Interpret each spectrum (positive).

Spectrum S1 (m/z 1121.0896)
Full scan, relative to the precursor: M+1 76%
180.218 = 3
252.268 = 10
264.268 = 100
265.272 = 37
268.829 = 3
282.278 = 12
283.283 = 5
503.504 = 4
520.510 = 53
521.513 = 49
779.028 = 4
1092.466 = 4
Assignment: Unassigned. Elutes at 464 s. Collision energy 35.

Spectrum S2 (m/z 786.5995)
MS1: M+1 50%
86.096 = 6 [C5H12N+]
125.000 = 7 [C2H6O4P+]
184.073 = 100 [C5H15NO4P+]
786.600 = 16 [C44H85NO8P+ precursor]
Assignment: The ion is C44H85NO8P+. Likely class: Glycerophospholipids. (p = 1.00). Elutes at 450 s. Collision energy 35.

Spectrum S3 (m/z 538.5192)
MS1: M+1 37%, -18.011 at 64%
252.268 = 9 [C17H34N+]
264.268 = 100 [C18H34N+]
282.279 = 12 [C18H36NO+]
502.498 = 4
520.509 = 16 [C34H66NO2+ (loss of H2O)]
Assignment: Fragments are those of a ceramide. Mass fits Cer 18:1;O2/16:0, C34H67NO3, as [M+H]+. Double-bond positions are not determined. Elutes at 465 s. Collision energy 35.

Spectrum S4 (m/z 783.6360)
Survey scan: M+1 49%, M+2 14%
86.096 = 6 [C5H12N+]
125.000 = 6 [C2H6O4P+]
184.073 = 100 [C5H15NO4P+]
783.639 = 4 [C45H88N2O6P+ precursor]
Assignment: C45H88N2O6P+; most likely C45H87N2O6P as [M+H]+. No structure assigned. Likely class: Sphingolipids. (p = 0.97). Elutes at 452 s. Collision energy 35.

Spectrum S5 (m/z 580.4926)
87.044 = 11 [C4H7O2+]
89.060 = 79
133.086 = 54
133.091 = 8
134.089 = 9
139.039 = 35 [C7H7O3+]
153.055 = 13 [C8H9O3+]
172.940 = 7
177.112 = 22
181.049 = 61 [C9H9O4+]
209.117 = 100 [C12H17O3+]
237.112 = 74 [C13H17O4+]
293.175 = 32 [C17H25O4+]
462.772 = 7
492.059 = 7
507.406 = 19
563.467 = 21 [C35H63O5+ (loss of NH3)]
563.576 = 9
Assignment: C35H66NO5+; most likely C35H62O5 as [M+NH4]+. No structure assigned. (p = 0.95). Elutes at 457 s. Collision energy 35.

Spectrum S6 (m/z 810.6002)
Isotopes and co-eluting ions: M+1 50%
125.000 = 7 [C2H6O4P+]
184.073 = 100 [C5H15NO4P+]
810.600 = 18 [C46H85NO8P+ precursor]
Assignment: C46H85NO8P+; most likely C46H84NO8P as [M+H]+. No structure assigned. Likely class: Glycerophospholipids. (p = 1.00). Elutes at 450 s. Collision energy 35.

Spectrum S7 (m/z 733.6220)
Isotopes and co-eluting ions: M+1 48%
86.096 = 5 [C5H12N+]
125.000 = 5 [C2H6O4P+]
184.073 = 100 [C5H15NO4P+]
733.621 = 6 [C41H86N2O6P+ precursor]
Assignment: C41H86N2O6P+; most likely C41H85N2O6P as [M+H]+. No structure assigned. (p = 0.91). Elutes at 465 s. Collision energy 35.

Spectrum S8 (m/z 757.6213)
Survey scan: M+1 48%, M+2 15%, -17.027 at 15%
86.096 = 5 [C5H12N+]
125.000 = 6 [C2H6O4P+]
184.073 = 100 [C5H15NO4P+]
757.624 = 4 [C43H86N2O6P+ precursor]
Assignment: [M+H]+ of SM 38:2;O2, C43H85N2O6P. (p = 0.96). Elutes at 453 s. Collision energy 35.

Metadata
Organism or sample type: Homo sapiens
Instrument: Obitrap ID-X Tribrid
Run details: decomposition stage: Fresh; time: 2-10 days (fresh, pre-placement); clinical group: deceased body donor; method: reversed-phase C18, positive ESI, lipidomics; material: tibial bone
Dataset: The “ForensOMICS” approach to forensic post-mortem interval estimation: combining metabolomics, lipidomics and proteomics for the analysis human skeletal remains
